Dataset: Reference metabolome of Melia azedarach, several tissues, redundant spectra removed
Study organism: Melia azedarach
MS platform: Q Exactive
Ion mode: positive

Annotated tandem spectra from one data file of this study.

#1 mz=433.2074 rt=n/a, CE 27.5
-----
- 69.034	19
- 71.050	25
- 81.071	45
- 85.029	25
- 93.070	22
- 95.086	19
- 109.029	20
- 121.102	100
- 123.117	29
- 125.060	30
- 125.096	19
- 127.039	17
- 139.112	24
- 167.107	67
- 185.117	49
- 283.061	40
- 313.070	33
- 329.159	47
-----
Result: C20H33O10+; most likely C20H32O10 as [M+H]+. No structure assigned. (p = 0.92).
Peak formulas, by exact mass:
- 69.034 C4H5O+
- 71.050 C4H7O+
- 81.071 C6H9+
- 85.029 C4H5O2+
- 93.070 C7H9+
- 95.086 C7H11+
- 109.029 C6H5O2+
- 121.102 C9H13+
- 123.117 C9H15+
- 125.060 C7H9O2+
- 125.096 C8H13O+
- 127.039 C6H7O3+
- 139.112 C9H15O+
- 167.107 C10H15O2+
- 185.117 C10H17O3+
- 329.159 C16H25O7+

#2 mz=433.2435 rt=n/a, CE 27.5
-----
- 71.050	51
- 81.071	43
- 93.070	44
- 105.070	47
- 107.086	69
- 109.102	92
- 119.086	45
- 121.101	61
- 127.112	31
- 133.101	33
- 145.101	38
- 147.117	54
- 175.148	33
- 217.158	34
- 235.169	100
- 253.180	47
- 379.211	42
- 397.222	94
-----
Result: C21H37O9+; most likely C21H36O9 as [M+H]+. No structure assigned. (p = 0.77).
Peak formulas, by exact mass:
- 71.050 C4H7O+
- 81.071 C6H9+
- 93.070 C7H9+
- 105.070 C8H9+
- 107.086 C8H11+
- 109.102 C8H13+
- 119.086 C9H11+
- 121.101 C9H13+
- 127.112 C8H15O+
- 133.101 C10H13+
- 145.101 C11H13+
- 147.117 C11H15+
- 175.148 C13H19+
- 217.158 C15H21O+
- 235.169 C15H23O2+
- 253.180 C15H25O3+
- 379.211 C21H31O6+
- 397.222 C21H33O7+

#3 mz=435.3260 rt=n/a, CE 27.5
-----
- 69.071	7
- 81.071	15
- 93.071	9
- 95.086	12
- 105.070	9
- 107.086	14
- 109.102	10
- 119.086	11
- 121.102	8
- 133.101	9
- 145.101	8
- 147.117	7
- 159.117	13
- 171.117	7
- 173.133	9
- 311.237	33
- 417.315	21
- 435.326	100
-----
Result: Ion formula C30H43O2+; adduct and structure open. (p = 1.00).
Peak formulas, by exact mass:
- 69.071 C5H9+
- 81.071 C6H9+
- 93.071 C7H9+
- 95.086 C7H11+
- 105.070 C8H9+
- 107.086 C8H11+
- 109.102 C8H13+
- 119.086 C9H11+
- 121.102 C9H13+
- 133.101 C10H13+
- 145.101 C11H13+
- 147.117 C11H15+
- 159.117 C12H15+
- 171.117 C13H15+
- 173.133 C13H17+
- 311.237 C22H31O+
- 435.326 precursor

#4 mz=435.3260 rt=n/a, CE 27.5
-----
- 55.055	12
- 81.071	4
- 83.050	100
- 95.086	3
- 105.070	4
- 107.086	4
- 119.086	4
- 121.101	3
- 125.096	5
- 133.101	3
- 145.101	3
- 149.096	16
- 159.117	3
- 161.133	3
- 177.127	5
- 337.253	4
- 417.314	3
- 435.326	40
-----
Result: Ion formula C30H43O2+; adduct and structure open. (p = 0.98).
Peak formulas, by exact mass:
- 55.055 C4H7+
- 83.050 C5H7O+
- 107.086 C8H11+
- 119.086 C9H11+
- 125.096 C8H13O+
- 149.096 C10H13O+
- 177.127 C12H17O+
- 337.253 C24H33O+
- 435.326 precursor

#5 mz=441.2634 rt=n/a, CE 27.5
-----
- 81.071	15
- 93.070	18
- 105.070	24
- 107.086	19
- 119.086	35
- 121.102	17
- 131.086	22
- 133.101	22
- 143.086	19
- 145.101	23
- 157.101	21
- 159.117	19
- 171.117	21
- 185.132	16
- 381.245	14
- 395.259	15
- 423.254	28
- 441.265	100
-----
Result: Ion formula C27H37O5+; adduct and structure open. (p = 1.00).
Peak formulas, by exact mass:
- 81.071 C6H9+
- 93.070 C7H9+
- 105.070 C8H9+
- 107.086 C8H11+
- 119.086 C9H11+
- 121.102 C9H13+
- 131.086 C10H11+
- 133.101 C10H13+
- 143.086 C11H11+
- 145.101 C11H13+
- 157.101 C12H13+
- 159.117 C12H15+
- 171.117 C13H15+
- 185.132 C14H17+
- 395.259 C26H35O3+
- 423.254 C27H35O4+
- 441.265 precursor

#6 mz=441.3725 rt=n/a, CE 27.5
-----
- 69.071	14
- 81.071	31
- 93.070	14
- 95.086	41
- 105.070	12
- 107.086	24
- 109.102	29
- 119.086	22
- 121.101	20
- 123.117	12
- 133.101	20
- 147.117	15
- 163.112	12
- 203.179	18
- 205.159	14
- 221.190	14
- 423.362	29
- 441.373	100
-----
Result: Ion formula C30H49O2+; adduct and structure open. Class: Prenol lipids. (p = 1.00).
Peak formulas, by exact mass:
- 69.071 C5H9+
- 81.071 C6H9+
- 93.070 C7H9+
- 95.086 C7H11+
- 105.070 C8H9+
- 107.086 C8H11+
- 109.102 C8H13+
- 119.086 C9H11+
- 121.101 C9H13+
- 123.117 C9H15+
- 133.101 C10H13+
- 147.117 C11H15+
- 163.112 C11H15O+
- 203.179 C15H23+
- 205.159 C14H21O+
- 221.190 C15H25O+
- 423.362 C30H47O+
- 441.373 precursor

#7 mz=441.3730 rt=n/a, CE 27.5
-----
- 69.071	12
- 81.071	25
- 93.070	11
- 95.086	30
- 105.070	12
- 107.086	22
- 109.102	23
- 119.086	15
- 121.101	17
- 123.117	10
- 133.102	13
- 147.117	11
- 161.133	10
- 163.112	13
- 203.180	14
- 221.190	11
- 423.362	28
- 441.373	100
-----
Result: Ion formula C30H49O2+; adduct and structure open. Class: Prenol lipids. (p = 1.00).
Peak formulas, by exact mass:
- 69.071 C5H9+
- 81.071 C6H9+
- 93.070 C7H9+
- 95.086 C7H11+
- 105.070 C8H9+
- 107.086 C8H11+
- 109.102 C8H13+
- 119.086 C9H11+
- 121.101 C9H13+
- 123.117 C9H15+
- 133.102 C10H13+
- 147.117 C11H15+
- 161.133 C12H17+
- 163.112 C11H15O+
- 203.180 C15H23+
- 221.190 C15H25O+
- 423.362 C30H47O+
- 441.373 precursor

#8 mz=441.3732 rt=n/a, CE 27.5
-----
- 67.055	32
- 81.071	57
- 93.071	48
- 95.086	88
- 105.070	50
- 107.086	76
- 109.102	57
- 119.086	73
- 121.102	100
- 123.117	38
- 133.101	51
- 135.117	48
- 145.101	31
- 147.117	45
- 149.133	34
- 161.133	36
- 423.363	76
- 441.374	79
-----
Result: C30H49O2+; most likely C30H48O2 as [M+H]+. No structure assigned. Class: Prenol lipids. (p = 0.79).
Peak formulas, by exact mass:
- 67.055 C5H7+
- 81.071 C6H9+
- 93.071 C7H9+
- 95.086 C7H11+
- 105.070 C8H9+
- 107.086 C8H11+
- 109.102 C8H13+
- 119.086 C9H11+
- 121.102 C9H13+
- 123.117 C9H15+
- 133.101 C10H13+
- 135.117 C10H15+
- 145.101 C11H13+
- 147.117 C11H15+
- 149.133 C11H17+
- 161.133 C12H17+
- 423.363 C30H47O+
- 441.374 precursor
Chance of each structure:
- Soyaspongenol C, CC1(C)C=CC2(C)CCC3(C)C(=CCC4C5(C)CCC(O)C(C)(CO)C5CCC43C)C2C1 as [M+H]+: 0.28
- soyasapogenol B, CC1(C)CC(O)C2(C)CCC3(C)C(=CCC4C5(C)CCC(O)C(C)(CO)C5CCC43C)C2C1 as [M+H-H2O]+: 0.08
- CC1C(=O)CCC2C1(C)CCC1C2(C)CCC2(C)C3CC(C)(CO)CCC3(CO)CCC12C as [M+H-H2O]+: 0.03
- something else: 0.61

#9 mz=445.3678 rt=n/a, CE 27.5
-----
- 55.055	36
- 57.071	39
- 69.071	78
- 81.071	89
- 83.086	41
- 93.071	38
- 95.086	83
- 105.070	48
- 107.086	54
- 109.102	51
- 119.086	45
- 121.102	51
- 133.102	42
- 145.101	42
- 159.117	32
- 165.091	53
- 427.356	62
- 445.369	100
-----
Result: Ion formula C29H49O3+; adduct and structure open. (p = 1.00).
Peak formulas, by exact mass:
- 55.055 C4H7+
- 57.071 C4H9+
- 69.071 C5H9+
- 81.071 C6H9+
- 83.086 C6H11+
- 93.071 C7H9+
- 95.086 C7H11+
- 105.070 C8H9+
- 107.086 C8H11+
- 109.102 C8H13+
- 119.086 C9H11+
- 121.102 C9H13+
- 133.102 C10H13+
- 145.101 C11H13+
- 159.117 C12H15+
- 165.091 C10H13O2+
- 445.369 precursor

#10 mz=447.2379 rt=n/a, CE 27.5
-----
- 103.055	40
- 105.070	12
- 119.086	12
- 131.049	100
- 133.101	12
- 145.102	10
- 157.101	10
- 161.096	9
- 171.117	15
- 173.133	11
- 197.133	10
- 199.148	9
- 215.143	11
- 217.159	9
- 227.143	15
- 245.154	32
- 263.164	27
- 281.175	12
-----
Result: C25H35O7+; most likely C25H34O7 as [M+H]+. No structure assigned. (p = 0.84).
Peak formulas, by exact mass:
- 103.055 C8H7+
- 105.070 C8H9+
- 119.086 C9H11+
- 131.049 C9H7O+
- 133.101 C10H13+
- 145.102 C11H13+
- 157.101 C12H13+
- 161.096 C11H13O+
- 171.117 C13H15+
- 173.133 C13H17+
- 197.133 C15H17+
- 199.148 C15H19+
- 215.143 C15H19O+
- 217.159 C15H21O+
- 227.143 C16H19O+
- 245.154 C16H21O2+
- 263.164 C16H23O3+
- 281.175 C16H25O4+

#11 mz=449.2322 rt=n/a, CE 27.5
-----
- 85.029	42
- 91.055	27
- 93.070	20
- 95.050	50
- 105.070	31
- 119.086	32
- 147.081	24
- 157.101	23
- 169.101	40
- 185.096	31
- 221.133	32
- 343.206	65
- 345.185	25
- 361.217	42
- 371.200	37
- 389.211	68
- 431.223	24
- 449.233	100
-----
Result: Ion formula C28H33O5+; adduct and structure open. (p = 0.96).
Peak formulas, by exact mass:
- 85.029 C4H5O2+
- 91.055 C7H7+
- 93.070 C7H9+
- 95.050 C6H7O+
- 105.070 C8H9+
- 119.086 C9H11+
- 147.081 C10H11O+
- 157.101 C12H13+
- 169.101 C13H13+
- 185.096 C13H13O+
- 221.133 C17H17+
- 343.206 C25H27O+
- 345.185 C24H25O2+
- 361.217 C25H29O2+
- 371.200 C26H27O2+
- 389.211 C26H29O3+
- 431.223 C28H31O4+
- 449.233 precursor

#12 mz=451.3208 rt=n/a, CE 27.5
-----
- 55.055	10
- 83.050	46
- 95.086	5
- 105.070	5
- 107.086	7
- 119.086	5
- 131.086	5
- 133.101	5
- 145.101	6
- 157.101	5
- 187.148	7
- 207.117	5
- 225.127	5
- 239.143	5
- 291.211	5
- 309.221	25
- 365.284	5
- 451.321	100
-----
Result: Ion formula C30H43O3+; adduct and structure open. (p = 1.00).
Peak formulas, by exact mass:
- 55.055 C4H7+
- 83.050 C5H7O+
- 95.086 C7H11+
- 105.070 C8H9+
- 107.086 C8H11+
- 119.086 C9H11+
- 131.086 C10H11+
- 133.101 C10H13+
- 145.101 C11H13+
- 157.101 C12H13+
- 187.148 C14H19+
- 207.117 C16H15+
- 225.127 C16H17O+
- 239.143 C17H19O+
- 291.211 C22H27+
- 309.221 C22H29O+
- 365.284 C26H37O+
- 451.321 precursor

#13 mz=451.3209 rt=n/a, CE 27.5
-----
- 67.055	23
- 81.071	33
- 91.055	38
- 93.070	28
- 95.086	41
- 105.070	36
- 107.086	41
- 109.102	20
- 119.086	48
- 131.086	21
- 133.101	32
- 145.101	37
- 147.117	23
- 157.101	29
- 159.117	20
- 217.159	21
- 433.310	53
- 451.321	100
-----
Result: Ion formula C30H43O3+; adduct and structure open. (p = 1.00).
Peak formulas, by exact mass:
- 67.055 C5H7+
- 81.071 C6H9+
- 91.055 C7H7+
- 93.070 C7H9+
- 95.086 C7H11+
- 105.070 C8H9+
- 107.086 C8H11+
- 109.102 C8H13+
- 119.086 C9H11+
- 131.086 C10H11+
- 133.101 C10H13+
- 145.101 C11H13+
- 147.117 C11H15+
- 157.101 C12H13+
- 159.117 C12H15+
- 217.159 C15H21O+
- 433.310 C30H41O2+
- 451.321 precursor

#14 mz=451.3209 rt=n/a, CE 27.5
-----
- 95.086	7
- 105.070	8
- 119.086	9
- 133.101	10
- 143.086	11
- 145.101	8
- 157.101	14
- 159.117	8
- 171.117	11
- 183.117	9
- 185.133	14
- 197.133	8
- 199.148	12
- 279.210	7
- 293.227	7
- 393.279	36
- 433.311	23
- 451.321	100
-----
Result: Ion formula C30H43O3+; adduct and structure open. (p = 1.00).
Peak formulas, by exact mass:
- 95.086 C7H11+
- 105.070 C8H9+
- 119.086 C9H11+
- 133.101 C10H13+
- 143.086 C11H11+
- 145.101 C11H13+
- 157.101 C12H13+
- 159.117 C12H15+
- 171.117 C13H15+
- 183.117 C14H15+
- 185.133 C14H17+
- 197.133 C15H17+
- 199.148 C15H19+
- 293.227 C22H29+
- 393.279 C27H37O2+
- 433.311 C30H41O2+
- 451.321 precursor

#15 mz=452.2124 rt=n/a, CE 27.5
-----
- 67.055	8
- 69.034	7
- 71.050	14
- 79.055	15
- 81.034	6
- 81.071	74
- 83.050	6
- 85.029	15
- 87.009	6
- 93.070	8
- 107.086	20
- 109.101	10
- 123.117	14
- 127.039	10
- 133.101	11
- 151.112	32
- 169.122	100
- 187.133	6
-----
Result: C19H34NO11+; most likely C19H30O11 as [M+NH4]+. No structure assigned. (p = 0.98).
Peak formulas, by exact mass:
- 67.055 C5H7+
- 69.034 C4H5O+
- 71.050 C4H7O+
- 79.055 C6H7+
- 81.034 C5H5O+
- 81.071 C6H9+
- 83.050 C5H7O+
- 85.029 C4H5O2+
- 87.009 C3H3O3+
- 93.070 C7H9+
- 107.086 C8H11+
- 109.101 C8H13+
- 123.117 C9H15+
- 127.039 C6H7O3+
- 133.101 C10H13+
- 151.112 C10H15O+
- 169.122 C10H17O2+
- 187.133 C10H19O3+

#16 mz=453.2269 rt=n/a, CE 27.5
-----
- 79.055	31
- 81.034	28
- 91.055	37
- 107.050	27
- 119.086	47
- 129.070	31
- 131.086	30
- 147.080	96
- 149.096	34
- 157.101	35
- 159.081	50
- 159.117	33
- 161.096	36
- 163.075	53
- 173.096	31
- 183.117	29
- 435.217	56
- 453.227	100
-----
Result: Ion formula C27H33O6+; adduct and structure open. (p = 1.00).
Peak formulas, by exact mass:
- 79.055 C6H7+
- 81.034 C5H5O+
- 91.055 C7H7+
- 107.050 C7H7O+
- 119.086 C9H11+
- 129.070 C10H9+
- 131.086 C10H11+
- 147.080 C10H11O+
- 149.096 C10H13O+
- 157.101 C12H13+
- 159.081 C11H11O+
- 159.117 C12H15+
- 161.096 C11H13O+
- 163.075 C10H11O2+
- 173.096 C12H13O+
- 183.117 C14H15+
- 435.217 C27H31O5+
- 453.227 precursor

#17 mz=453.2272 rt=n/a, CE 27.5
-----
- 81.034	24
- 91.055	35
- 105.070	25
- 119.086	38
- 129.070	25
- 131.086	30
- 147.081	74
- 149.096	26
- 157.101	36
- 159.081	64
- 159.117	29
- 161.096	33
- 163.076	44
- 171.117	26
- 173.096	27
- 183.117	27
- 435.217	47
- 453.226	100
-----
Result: Ion formula C27H33O6+; adduct and structure open. (p = 1.00).
Peak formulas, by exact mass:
- 81.034 C5H5O+
- 91.055 C7H7+
- 105.070 C8H9+
- 119.086 C9H11+
- 129.070 C10H9+
- 131.086 C10H11+
- 147.081 C10H11O+
- 149.096 C10H13O+
- 157.101 C12H13+
- 159.081 C11H11O+
- 159.117 C12H15+
- 161.096 C11H13O+
- 163.076 C10H11O2+
- 171.117 C13H15+
- 173.096 C12H13O+
- 183.117 C14H15+
- 435.217 C27H31O5+
- 453.226 precursor

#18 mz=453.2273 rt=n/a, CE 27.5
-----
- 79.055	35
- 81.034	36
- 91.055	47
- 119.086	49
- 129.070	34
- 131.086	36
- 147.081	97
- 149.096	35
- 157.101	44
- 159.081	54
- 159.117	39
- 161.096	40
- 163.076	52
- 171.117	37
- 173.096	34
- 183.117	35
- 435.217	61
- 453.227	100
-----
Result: Ion formula C27H33O6+; adduct and structure open. (p = 1.00).
Peak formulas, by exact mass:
- 79.055 C6H7+
- 81.034 C5H5O+
- 91.055 C7H7+
- 119.086 C9H11+
- 129.070 C10H9+
- 131.086 C10H11+
- 147.081 C10H11O+
- 149.096 C10H13O+
- 157.101 C12H13+
- 159.081 C11H11O+
- 159.117 C12H15+
- 161.096 C11H13O+
- 163.076 C10H11O2+
- 171.117 C13H15+
- 173.096 C12H13O+
- 183.117 C14H15+
- 435.217 C27H31O5+
- 453.227 precursor

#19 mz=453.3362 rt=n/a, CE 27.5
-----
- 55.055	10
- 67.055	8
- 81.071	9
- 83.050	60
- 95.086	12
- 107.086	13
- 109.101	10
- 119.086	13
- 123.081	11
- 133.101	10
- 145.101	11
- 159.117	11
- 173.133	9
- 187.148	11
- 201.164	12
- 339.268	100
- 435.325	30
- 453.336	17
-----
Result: Ion formula C30H45O3+; adduct and structure open. (p = 1.00).
Peak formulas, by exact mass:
- 55.055 C4H7+
- 67.055 C5H7+
- 81.071 C6H9+
- 83.050 C5H7O+
- 95.086 C7H11+
- 107.086 C8H11+
- 109.101 C8H13+
- 119.086 C9H11+
- 123.081 C8H11O+
- 133.101 C10H13+
- 145.101 C11H13+
- 159.117 C12H15+
- 173.133 C13H17+
- 187.148 C14H19+
- 201.164 C15H21+
- 339.268 C24H35O+
- 453.336 precursor

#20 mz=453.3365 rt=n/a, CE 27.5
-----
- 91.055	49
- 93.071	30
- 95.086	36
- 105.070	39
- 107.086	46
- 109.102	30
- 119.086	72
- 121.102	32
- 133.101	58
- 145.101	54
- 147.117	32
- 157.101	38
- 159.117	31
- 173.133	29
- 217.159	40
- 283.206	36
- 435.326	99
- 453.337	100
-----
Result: Ion formula C30H45O3+; adduct and structure open. (p = 1.00).
Peak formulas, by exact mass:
- 91.055 C7H7+
- 93.071 C7H9+
- 95.086 C7H11+
- 105.070 C8H9+
- 107.086 C8H11+
- 109.102 C8H13+
- 119.086 C9H11+
- 121.102 C9H13+
- 133.101 C10H13+
- 145.101 C11H13+
- 147.117 C11H15+
- 157.101 C12H13+
- 159.117 C12H15+
- 173.133 C13H17+
- 217.159 C15H21O+
- 283.206 C20H27O+
- 435.326 C30H43O2+
- 453.337 precursor

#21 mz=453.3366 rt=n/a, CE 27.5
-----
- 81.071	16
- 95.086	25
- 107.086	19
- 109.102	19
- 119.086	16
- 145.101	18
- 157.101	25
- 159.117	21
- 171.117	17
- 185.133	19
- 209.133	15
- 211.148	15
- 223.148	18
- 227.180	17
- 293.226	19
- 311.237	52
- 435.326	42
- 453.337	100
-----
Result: Ion formula C30H45O3+; adduct and structure open. (p = 1.00).
Peak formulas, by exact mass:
- 81.071 C6H9+
- 95.086 C7H11+
- 107.086 C8H11+
- 109.102 C8H13+
- 119.086 C9H11+
- 145.101 C11H13+
- 157.101 C12H13+
- 159.117 C12H15+
- 171.117 C13H15+
- 185.133 C14H17+
- 209.133 C16H17+
- 211.148 C16H19+
- 223.148 C17H19+
- 227.180 C17H23+
- 293.226 C22H29+
- 311.237 C22H31O+
- 435.326 C30H43O2+
- 453.337 precursor

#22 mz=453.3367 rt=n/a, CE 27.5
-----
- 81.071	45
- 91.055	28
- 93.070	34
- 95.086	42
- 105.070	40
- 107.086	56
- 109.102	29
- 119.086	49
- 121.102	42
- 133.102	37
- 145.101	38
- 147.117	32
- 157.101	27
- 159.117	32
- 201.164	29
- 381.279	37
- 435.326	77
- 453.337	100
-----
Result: Ion formula C30H45O3+; adduct and structure open. Class: Prenol lipids. (p = 1.00).
Peak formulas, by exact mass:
- 81.071 C6H9+
- 91.055 C7H7+
- 93.070 C7H9+
- 95.086 C7H11+
- 105.070 C8H9+
- 107.086 C8H11+
- 109.102 C8H13+
- 119.086 C9H11+
- 121.102 C9H13+
- 133.102 C10H13+
- 145.101 C11H13+
- 147.117 C11H15+
- 157.101 C12H13+
- 159.117 C12H15+
- 201.164 C15H21+
- 381.279 C26H37O2+
- 435.326 C30H43O2+
- 453.337 precursor

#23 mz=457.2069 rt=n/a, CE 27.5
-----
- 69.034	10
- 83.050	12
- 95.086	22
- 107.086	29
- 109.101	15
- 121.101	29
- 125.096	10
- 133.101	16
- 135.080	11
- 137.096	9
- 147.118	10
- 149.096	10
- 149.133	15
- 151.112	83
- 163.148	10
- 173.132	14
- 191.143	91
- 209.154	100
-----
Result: Ion formula C22H33O10+; adduct and structure open. (p = 0.95).
Peak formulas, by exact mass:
- 69.034 C4H5O+
- 83.050 C5H7O+
- 95.086 C7H11+
- 107.086 C8H11+
- 109.101 C8H13+
- 121.101 C9H13+
- 125.096 C8H13O+
- 133.101 C10H13+
- 135.080 C9H11O+
- 137.096 C9H13O+
- 147.118 C11H15+
- 149.096 C10H13O+
- 149.133 C11H17+
- 151.112 C10H15O+
- 163.148 C12H19+
- 173.132 C13H17+
- 191.143 C13H19O+
- 209.154 C13H21O2+

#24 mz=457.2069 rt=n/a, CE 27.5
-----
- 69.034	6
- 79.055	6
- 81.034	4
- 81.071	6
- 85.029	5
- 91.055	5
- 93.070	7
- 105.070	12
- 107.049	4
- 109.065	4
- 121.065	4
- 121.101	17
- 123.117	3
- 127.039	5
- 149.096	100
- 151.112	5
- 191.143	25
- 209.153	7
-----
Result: Ion formula C22H33O10+; adduct and structure open. (p = 1.00).
Peak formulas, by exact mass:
- 69.034 C4H5O+
- 79.055 C6H7+
- 81.071 C6H9+
- 85.029 C4H5O2+
- 91.055 C7H7+
- 93.070 C7H9+
- 105.070 C8H9+
- 121.101 C9H13+
- 127.039 C6H7O3+
- 149.096 C10H13O+
- 151.112 C10H15O+
- 191.143 C13H19O+
- 209.153 C13H21O2+

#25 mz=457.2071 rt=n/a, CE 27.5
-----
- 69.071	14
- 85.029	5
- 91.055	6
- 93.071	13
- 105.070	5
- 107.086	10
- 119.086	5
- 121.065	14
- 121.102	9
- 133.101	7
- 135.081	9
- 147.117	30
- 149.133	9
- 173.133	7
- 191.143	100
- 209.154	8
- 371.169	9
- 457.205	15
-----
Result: C22H33O10+; most likely C22H32O10 as [M+H]+. No structure assigned. (p = 0.91).
Peak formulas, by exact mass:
- 69.071 C5H9+
- 85.029 C4H5O2+
- 91.055 C7H7+
- 93.071 C7H9+
- 105.070 C8H9+
- 107.086 C8H11+
- 119.086 C9H11+
- 121.065 C8H9O+
- 121.102 C9H13+
- 133.101 C10H13+
- 135.081 C9H11O+
- 147.117 C11H15+
- 149.133 C11H17+
- 173.133 C13H17+
- 191.143 C13H19O+
- 209.154 C13H21O2+
- 457.205 precursor
Chance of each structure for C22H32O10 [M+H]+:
- CC1=CC(=O)CC(C)(C)C1C=CC(C)OC1OC(COC(=O)CC(=O)O)C(O)C(O)C1O (in silico): 0.17
- something else: 0.83

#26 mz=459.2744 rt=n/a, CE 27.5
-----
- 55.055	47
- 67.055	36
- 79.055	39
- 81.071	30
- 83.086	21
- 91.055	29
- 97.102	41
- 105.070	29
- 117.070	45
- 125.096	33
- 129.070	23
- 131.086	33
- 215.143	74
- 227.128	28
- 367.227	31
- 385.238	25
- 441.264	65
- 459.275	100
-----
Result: Ion formula C27H39O6+; adduct and structure open. (p = 0.95).
Peak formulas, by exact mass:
- 55.055 C4H7+
- 67.055 C5H7+
- 79.055 C6H7+
- 81.071 C6H9+
- 83.086 C6H11+
- 91.055 C7H7+
- 97.102 C7H13+
- 105.070 C8H9+
- 117.070 C9H9+
- 125.096 C8H13O+
- 129.070 C10H9+
- 131.086 C10H11+
- 215.143 C15H19O+
- 227.128 C12H19O4+
- 367.227 C24H31O3+
- 385.238 C24H33O4+
- 441.264 C27H37O5+
- 459.275 precursor

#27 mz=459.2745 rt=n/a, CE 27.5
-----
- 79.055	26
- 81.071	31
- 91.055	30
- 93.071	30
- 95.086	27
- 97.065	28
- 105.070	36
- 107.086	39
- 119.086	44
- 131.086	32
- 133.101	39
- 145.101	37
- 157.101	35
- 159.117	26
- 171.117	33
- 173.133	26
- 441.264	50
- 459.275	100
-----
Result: Ion formula C27H39O6+; adduct and structure open. (p = 0.99).
Peak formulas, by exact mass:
- 79.055 C6H7+
- 81.071 C6H9+
- 91.055 C7H7+
- 93.071 C7H9+
- 95.086 C7H11+
- 97.065 C6H9O+
- 105.070 C8H9+
- 107.086 C8H11+
- 119.086 C9H11+
- 131.086 C10H11+
- 133.101 C10H13+
- 145.101 C11H13+
- 157.101 C12H13+
- 159.117 C12H15+
- 171.117 C13H15+
- 173.133 C13H17+
- 441.264 C27H37O5+
- 459.275 precursor

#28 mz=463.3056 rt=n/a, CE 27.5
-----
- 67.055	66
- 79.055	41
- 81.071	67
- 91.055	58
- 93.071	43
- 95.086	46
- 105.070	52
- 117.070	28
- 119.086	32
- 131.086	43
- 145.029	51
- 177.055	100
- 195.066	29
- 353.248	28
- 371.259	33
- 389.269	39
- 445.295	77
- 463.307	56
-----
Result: Best ion formula, uncertain: C27H43O6+. (p = 0.82).
Peak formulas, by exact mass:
- 67.055 C5H7+
- 79.055 C6H7+
- 81.071 C6H9+
- 91.055 C7H7+
- 93.071 C7H9+
- 95.086 C7H11+
- 105.070 C8H9+
- 117.070 C9H9+
- 119.086 C9H11+
- 131.086 C10H11+
- 145.029 C9H5O2+
- 177.055 C10H9O3+
- 195.066 C10H11O4+
- 353.248 C24H33O2+
- 371.259 C24H35O3+
- 389.269 C24H37O4+
- 445.295 C27H41O5+
- 463.307 precursor

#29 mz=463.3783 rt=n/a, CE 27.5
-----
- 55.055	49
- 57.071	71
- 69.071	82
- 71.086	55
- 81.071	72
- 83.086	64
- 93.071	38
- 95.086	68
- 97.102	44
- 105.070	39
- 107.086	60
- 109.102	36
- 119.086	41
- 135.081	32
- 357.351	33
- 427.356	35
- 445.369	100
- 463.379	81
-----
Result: Ion formula C29H51O4+; adduct and structure open. (p = 1.00).
Peak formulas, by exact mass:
- 55.055 C4H7+
- 57.071 C4H9+
- 69.071 C5H9+
- 71.086 C5H11+
- 81.071 C6H9+
- 83.086 C6H11+
- 93.071 C7H9+
- 95.086 C7H11+
- 97.102 C7H13+
- 105.070 C8H9+
- 107.086 C8H11+
- 109.102 C8H13+
- 119.086 C9H11+
- 135.081 C9H11O+
- 445.369 C29H49O3+
- 463.379 precursor
Chance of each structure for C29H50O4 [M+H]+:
- Alpha-Tocospiro A, CC(=O)C1(O)C(C)=C(C)C(=O)C12CCC(C)(CCCC(C)CCCC(C)CCCC(C)C)O2: 0.11
- CC1=C2CCC(C)(CCCC(C)CCCC(C)CCCC(C)C)OC23OC3(C)C(C)(O)C1=O: 0.07
- CC1=C(CCC(C)(O)CCCC(C)CCCC(C)CCCC(C)C)C(=O)C2(C)OC2(C)C1=O: 0.04
- CC1=C(C)C(=O)C2(CCC(C)(O)CCCC(C)CCCC(C)CCCC(C)C)OC2(C)C1=O: 0.04
- something else: 0.74
